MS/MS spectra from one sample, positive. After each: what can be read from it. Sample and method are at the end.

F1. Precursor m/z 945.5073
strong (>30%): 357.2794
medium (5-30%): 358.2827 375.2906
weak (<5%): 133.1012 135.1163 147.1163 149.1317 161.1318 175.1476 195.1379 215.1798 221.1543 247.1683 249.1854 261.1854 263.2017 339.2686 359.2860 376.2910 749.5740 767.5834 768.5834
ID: The ion is C48H81O14S2+. Class: Steroids and steroid derivatives. Estimated probability 0.99. RT 3.4 min.
Ranked candidates for C24H40O7S [2M+H]+: Ursodeoxycholic acid 3-sulfate, CC(CCC(=O)O)C1CCC2C3C(O)CC4CC(OS(=O)(=O)O)CCC4(C)C3CCC12C (13%); CC(CCC(=O)O)C1CCC2C3CCC4CC(OS(=O)(=O)O)CCC4(C)C3CC(O)C12C (12%); deoxycholic acid 12-sulfate, CC(CCC(=O)O)C1CCC2C3CCC4CC(O)CCC4(C)C3CC(OS(=O)(=O)O)C12C (6%); Chenodeoxycholic acid sulfate, CC(CCC(=O)O)C1CCC2C3C(OS(=O)(=O)O)CC4CC(O)CCC4(C)C3CCC12C (4%); not listed (65%)
Annotated peaks: 357.2794 C21H41O2S+; 375.2906 C21H43O3S+

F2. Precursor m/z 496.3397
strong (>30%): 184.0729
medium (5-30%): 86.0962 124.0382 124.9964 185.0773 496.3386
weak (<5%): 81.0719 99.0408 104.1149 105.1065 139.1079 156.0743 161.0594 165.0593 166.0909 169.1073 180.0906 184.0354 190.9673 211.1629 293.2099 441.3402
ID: The ion is C24H51NO7P+. Class: Glycerophospholipids. Estimated probability 1.00. RT 4.7 min.
Annotated peaks: 86.0962 C5H12N+; 124.0382 C6H6NO2+; 184.0729 C5H15NO4P+; 496.3386 C24H51NO7P+ precursor

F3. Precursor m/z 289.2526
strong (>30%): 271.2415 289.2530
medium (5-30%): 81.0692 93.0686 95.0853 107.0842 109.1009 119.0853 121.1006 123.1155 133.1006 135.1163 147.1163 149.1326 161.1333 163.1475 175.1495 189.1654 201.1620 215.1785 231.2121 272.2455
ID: The ion is C20H33O+. Estimated probability 1.00. RT 4.9 min.
Annotated peaks: 81.0692 C6H9+; 93.0686 C7H9+; 95.0853 C7H11+; 107.0842 C8H11+; 109.1009 C8H13+; 119.0853 C9H11+; 121.1006 C9H13+; 123.1155 C9H15+; 133.1006 C10H13+; 135.1163 C10H15+; 147.1163 C11H15+; 149.1326 C11H17+; 163.1475 C12H19+; 215.1785 C16H23+; 271.2415 C20H31+; 289.2530 C20H33O+ precursor

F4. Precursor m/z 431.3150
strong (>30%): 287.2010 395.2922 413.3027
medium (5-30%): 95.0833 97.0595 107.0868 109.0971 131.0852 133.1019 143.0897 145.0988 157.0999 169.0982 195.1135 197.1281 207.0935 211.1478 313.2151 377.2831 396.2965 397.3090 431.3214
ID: The ion is C27H43O4+. Estimated probability 1.00. RT 4.0 min.
Annotated peaks: 131.0852 C10H11+; 157.0999 C12H13+; 211.1478 C16H19+; 313.2151 C21H29O2+; 377.2831 C27H37O+; 395.2922 C27H39O2+; 413.3027 C27H41O3+

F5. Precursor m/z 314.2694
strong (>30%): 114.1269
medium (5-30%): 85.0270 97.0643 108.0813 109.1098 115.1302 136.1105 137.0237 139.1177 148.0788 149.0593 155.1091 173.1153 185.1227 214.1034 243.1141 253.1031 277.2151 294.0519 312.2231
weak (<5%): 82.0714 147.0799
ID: The ion is C18H36NO3+. Estimated probability 0.99. RT 3.2 min.
Annotated peaks: 97.0643 C6H9O+; 108.0813 C7H10N+; 114.1269 C7H16N+; 147.0799 C10H11O+

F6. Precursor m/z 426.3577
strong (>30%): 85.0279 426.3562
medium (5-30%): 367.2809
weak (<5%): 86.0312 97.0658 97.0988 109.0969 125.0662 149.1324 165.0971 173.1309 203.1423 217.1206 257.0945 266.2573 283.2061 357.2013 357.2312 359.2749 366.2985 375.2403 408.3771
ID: The ion is C25H48NO4+. Estimated probability 0.99. RT 5.5 min.
Annotated peaks: 85.0279 C4H5O2+; 149.1324 C11H17+; 173.1309 C13H17+; 203.1423 C14H19O+; 217.1206 C14H17O2+; 366.2985 C22H40NO3+; 426.3562 C25H48NO4+ precursor

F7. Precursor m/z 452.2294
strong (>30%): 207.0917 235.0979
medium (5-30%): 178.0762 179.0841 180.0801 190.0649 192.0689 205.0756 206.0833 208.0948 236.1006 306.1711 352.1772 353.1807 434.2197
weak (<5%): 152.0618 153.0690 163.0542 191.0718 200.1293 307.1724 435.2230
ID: Level 3: C24H29N5O4 | [M+H]+ | Valeryl-4-hydroxyvalsartan or isomer | CC(O)CCC(=O)N(Cc1ccc(-c2ccccc2-c2nn[nH]n2)cc1)C(C(=O)O)C(C)C. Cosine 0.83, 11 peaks. RT 3.0 min.
Annotated peaks: 179.0841 C14H11+; 180.0801 C13H10N+; 190.0649 C14H8N+; 207.0917 C14H11N2+; 235.0979 C14H11N4+; 306.1711 C18H20N5+; 352.1772 C21H24N2O3+•

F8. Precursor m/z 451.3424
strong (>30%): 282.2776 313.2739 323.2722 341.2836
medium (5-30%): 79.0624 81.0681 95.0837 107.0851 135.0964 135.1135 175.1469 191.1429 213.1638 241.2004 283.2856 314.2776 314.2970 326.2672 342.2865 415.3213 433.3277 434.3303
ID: The ion is C27H47O5+. Estimated probability 0.95. RT 4.8 min.
Ranked candidates for C27H46O5 [M+H]+: CC(CCC(=O)OCC(O)CO)C1CCC2C3CCC4CC(O)CCC4(C)C3CCC12C (in silico) (12%); COCCOC(=O)CCC(C)C1CCC2C3C(O)CC4CC(O)CCC4(C)C3CCC12C (8%); 28-Norcastasterone, CC(C)CC(O)C(O)C(C)C1CCC2C3CC(=O)C4CC(O)C(O)CC4(C)C3CCC12C (4%); not listed (76%)
Annotated peaks: 107.0851 C8H11+; 175.1469 C13H19+; 191.1429 C13H19O+; 213.1638 C16H21+; 313.2739 C19H37O3+; 314.2970 C23H38+•; 323.2722 C24H35+; 341.2836 C24H37O+

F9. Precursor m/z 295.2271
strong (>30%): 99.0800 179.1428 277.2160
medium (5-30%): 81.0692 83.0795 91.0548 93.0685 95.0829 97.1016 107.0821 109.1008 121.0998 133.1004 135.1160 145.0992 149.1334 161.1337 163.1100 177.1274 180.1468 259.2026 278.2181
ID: Lipid FA 18:3;O (C18H30O3, [M+H]+), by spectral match. RT 5.0 min.
Annotated peaks: 81.0692 C6H9+; 91.0548 C7H7+; 97.1016 C7H13+; 99.0800 C6H11O+; 109.1008 C8H13+; 121.0998 C9H13+; 133.1004 C10H13+; 135.1160 C10H15+; 177.1274 C12H17O+; 179.1428 C12H19O+; 277.2160 C18H29O2+

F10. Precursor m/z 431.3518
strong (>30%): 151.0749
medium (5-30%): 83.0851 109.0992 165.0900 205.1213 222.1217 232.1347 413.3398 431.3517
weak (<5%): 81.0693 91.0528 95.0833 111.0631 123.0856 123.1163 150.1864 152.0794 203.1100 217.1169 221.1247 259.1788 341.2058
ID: The ion is C28H47O3+. Estimated probability 0.94. RT 5.9 min.
Annotated peaks: 83.0851 C6H11+; 151.0749 C9H11O2+; 165.0900 C10H13O2+; 205.1213 C13H17O2+; 413.3398 C28H45O2+; 431.3517 C28H47O3+ precursor

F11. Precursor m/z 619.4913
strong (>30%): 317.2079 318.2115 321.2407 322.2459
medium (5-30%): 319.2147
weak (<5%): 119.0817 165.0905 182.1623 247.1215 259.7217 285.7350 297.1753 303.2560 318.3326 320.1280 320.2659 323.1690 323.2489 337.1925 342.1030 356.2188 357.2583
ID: The ion is C36H68NaO6+. Estimated probability 0.93. RT 5.1 min.
Annotated peaks: 317.2079 C18H30NaO3+; 321.2407 C20H33O3+

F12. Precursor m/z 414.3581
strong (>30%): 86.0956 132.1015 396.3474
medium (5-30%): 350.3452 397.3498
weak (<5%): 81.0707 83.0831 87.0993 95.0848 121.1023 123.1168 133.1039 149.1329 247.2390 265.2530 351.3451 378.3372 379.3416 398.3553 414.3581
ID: The ion is C24H48NO4+. Class: Carboxylic acids and derivatives. Estimated probability 1.00. RT 5.6 min.
Annotated peaks: 86.0956 C5H12N+; 132.1015 C6H14NO2+; 396.3474 C24H46NO3+; 414.3581 C24H48NO4+ precursor

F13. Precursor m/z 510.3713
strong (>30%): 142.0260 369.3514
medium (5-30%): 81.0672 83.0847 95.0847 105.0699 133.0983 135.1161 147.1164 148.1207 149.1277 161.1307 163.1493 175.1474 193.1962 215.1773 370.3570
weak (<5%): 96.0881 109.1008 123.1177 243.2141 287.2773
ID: C29H52NO4P, [M+H]+: CC(C)CCCC(C)C1CCC2C3CC=C4CC(OP(=O)(O)OCCN)CCC4(C)C3CCC12C or an isomer (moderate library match). RT 6.3 min.
Annotated peaks: 83.0847 C6H11+; 95.0847 C7H11+; 105.0699 C8H9+; 109.1008 C8H13+; 135.1161 C10H15+; 142.0260 C2H9NO4P+; 147.1164 C11H15+; 175.1474 C13H19+; 369.3514 C27H45+

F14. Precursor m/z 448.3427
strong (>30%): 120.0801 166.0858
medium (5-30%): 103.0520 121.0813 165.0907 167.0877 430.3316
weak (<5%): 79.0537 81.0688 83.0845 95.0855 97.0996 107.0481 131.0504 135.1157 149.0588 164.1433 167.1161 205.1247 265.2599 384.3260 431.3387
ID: The ion is C27H46NO4+. Estimated probability 1.00. RT 5.6 min.
Annotated peaks: 81.0688 C6H9+; 120.0801 C8H10N+; 165.0907 C10H13O2+; 166.0858 C9H12NO2+; 384.3260 C26H42NO+; 430.3316 C27H44NO3+

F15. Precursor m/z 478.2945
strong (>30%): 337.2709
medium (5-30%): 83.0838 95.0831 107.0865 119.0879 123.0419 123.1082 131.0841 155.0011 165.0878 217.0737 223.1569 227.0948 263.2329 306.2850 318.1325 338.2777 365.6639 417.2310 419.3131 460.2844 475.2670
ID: Level 3: LPE 18:2 | C23H44NO7P | [M+H]+. RT 4.5 min.

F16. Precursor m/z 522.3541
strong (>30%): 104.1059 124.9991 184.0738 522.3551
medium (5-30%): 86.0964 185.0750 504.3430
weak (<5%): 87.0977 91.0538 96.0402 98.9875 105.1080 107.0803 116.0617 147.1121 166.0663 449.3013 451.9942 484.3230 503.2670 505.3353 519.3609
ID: [M+H]+ of LPC 18:1, C26H52NO7P (rule-based lipid annotation). RT 5.0 min.
Annotated peaks: 86.0964 C5H12N+; 104.1059 C5H14NO+; 124.9991 C2H6O4P+; 504.3430 C26H51NO6P+; 522.3551 C26H53NO7P+ precursor

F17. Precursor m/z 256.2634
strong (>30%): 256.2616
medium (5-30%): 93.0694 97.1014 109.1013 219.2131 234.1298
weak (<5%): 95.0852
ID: The ion is C16H34NO+. Estimated probability 0.97. RT 4.6 min.
Annotated peaks: 93.0694 C7H9+; 95.0852 C7H11+; 97.1014 C7H13+; 109.1013 C8H13+; 256.2616 C16H34NO+ precursor

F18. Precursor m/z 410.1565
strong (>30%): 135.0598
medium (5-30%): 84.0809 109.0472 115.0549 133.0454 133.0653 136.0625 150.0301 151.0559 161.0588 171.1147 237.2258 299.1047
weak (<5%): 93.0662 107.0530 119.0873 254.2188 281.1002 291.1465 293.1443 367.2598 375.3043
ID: The ion is C24H22F2NO3+. Class: Lactams. Estimated probability 1.00. RT 4.1 min.
Annotated peaks: 84.0809 C5H10N+; 115.0549 C6H8FO+; 133.0454 C6H7F2O+; 133.0653 C6H10FO2+; 135.0598 C9H8F+; 151.0559 C6H9F2O2+; 161.0588 C10H9O2+; 299.1047 C21H15O2+

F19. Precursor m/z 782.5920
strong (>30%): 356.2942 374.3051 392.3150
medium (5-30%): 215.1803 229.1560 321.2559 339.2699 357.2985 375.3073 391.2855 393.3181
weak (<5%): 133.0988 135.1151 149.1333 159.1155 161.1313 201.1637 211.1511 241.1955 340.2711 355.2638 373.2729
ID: The ion is C48H80NO7+. Estimated probability 0.93. RT 3.8 min.
Annotated peaks: 321.2559 C24H33+; 356.2942 C24H38NO+; 373.2729 C24H37O3+; 374.3051 C24H40NO2+; 391.2855 C27H37NO+•; 392.3150 C24H42NO3+

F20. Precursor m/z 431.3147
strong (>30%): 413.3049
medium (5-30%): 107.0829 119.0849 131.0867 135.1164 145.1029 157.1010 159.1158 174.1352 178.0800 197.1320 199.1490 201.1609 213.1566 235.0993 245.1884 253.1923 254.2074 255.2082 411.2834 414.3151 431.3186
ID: The ion is C27H43O4+. Estimated probability 0.97. RT 3.6 min.
Annotated peaks: 119.0849 C9H11+; 135.1164 C10H15+; 157.1010 C12H13+; 159.1158 C12H15+; 197.1320 C15H17+; 245.1884 C17H25O+; 413.3049 C27H41O3+; 431.3186 C27H43O4+ precursor

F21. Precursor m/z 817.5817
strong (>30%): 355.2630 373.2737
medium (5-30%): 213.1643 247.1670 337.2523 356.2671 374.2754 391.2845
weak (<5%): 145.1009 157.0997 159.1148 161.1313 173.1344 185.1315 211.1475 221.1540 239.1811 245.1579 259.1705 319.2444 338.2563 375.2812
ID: The ion is C48H81O10+. Estimated probability 1.00. RT 3.2 min.
Ranked candidates for C24H40O5 [2M+H]+: cholic acid, CC(CCC(=O)O)C1CCC2C3C(O)CC4CC(O)CCC4(C)C3CC(O)C12C (30%); not listed (70%)
Annotated peaks: 211.1475 C16H19+; 337.2523 C24H33O+; 355.2630 C24H35O2+; 373.2737 C24H37O3+; 391.2845 C24H39O4+

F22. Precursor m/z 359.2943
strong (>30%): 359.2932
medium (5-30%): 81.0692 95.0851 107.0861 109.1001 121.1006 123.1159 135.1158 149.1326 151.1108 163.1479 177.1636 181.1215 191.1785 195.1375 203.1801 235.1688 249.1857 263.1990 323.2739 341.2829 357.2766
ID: The ion is C24H39O2+. Class: Steroids and steroid derivatives. Estimated probability 1.00. RT 5.1 min.
Annotated peaks: 81.0692 C6H9+; 95.0851 C7H11+; 107.0861 C8H11+; 109.1001 C8H13+; 121.1006 C9H13+; 123.1159 C9H15+; 135.1158 C10H15+; 149.1326 C11H17+; 151.1108 C10H15O+; 163.1479 C12H19+; 177.1636 C13H21+; 181.1215 C11H17O2+; 191.1785 C14H23+; 195.1375 C12H19O2+; 235.1688 C15H23O2+; 263.1990 C17H27O2+; 341.2829 C24H37O+; 359.2932 C24H39O2+ precursor

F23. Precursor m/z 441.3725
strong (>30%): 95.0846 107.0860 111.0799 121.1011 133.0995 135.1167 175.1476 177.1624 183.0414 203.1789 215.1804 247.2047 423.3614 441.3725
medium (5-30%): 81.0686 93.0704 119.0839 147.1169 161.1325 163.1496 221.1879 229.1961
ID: The ion is C30H49O2+. Estimated probability 1.00. RT 5.6 min.
Annotated peaks: 81.0686 C6H9+; 93.0704 C7H9+; 95.0846 C7H11+; 107.0860 C8H11+; 111.0799 C7H11O+; 121.1011 C9H13+; 135.1167 C10H15+; 147.1169 C11H15+; 161.1325 C12H17+; 175.1476 C13H19+; 177.1624 C13H21+; 203.1789 C15H23+; 247.2047 C17H27O+; 423.3614 C30H47O+; 441.3725 C30H49O2+ precursor

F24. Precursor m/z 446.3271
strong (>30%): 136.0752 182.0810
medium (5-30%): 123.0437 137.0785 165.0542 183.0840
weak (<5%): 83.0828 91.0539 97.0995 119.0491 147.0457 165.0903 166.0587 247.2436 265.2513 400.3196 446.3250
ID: The ion is C27H44NO4+. Estimated probability 1.00. RT 6.1 min.
Annotated peaks: 123.0437 C7H7O2+; 136.0752 C8H10NO+; 165.0542 C9H9O3+; 165.0903 C10H13O2+; 182.0810 C9H12NO3+; 446.3250 C27H44NO4+ precursor

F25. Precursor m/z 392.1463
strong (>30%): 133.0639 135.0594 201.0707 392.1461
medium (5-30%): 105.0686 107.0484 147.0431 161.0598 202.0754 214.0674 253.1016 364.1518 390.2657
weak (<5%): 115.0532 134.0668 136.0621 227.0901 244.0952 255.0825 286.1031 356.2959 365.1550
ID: The ion is C24H20F2NO2+. Estimated probability 1.00. RT 3.8 min.
Annotated peaks: 105.0686 C8H9+; 107.0484 C7H7O+; 115.0532 C9H7+; 133.0639 C9H9O+; 135.0594 C9H8F+; 147.0431 C9H7O2+; 161.0598 C10H9O2+; 214.0674 C10H10F2NO2+; 286.1031 C17H14F2NO+; 392.1461 C24H20F2NO2+ precursor

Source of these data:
Organism or sample type: Homo sapiens
MS platform: maXis
Method: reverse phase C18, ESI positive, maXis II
Material: feces
Extract: methanol-water (1:1)
Clinical group: healthy
Dataset: twin study
Tags: fecal, NAFLD, twins
Accession: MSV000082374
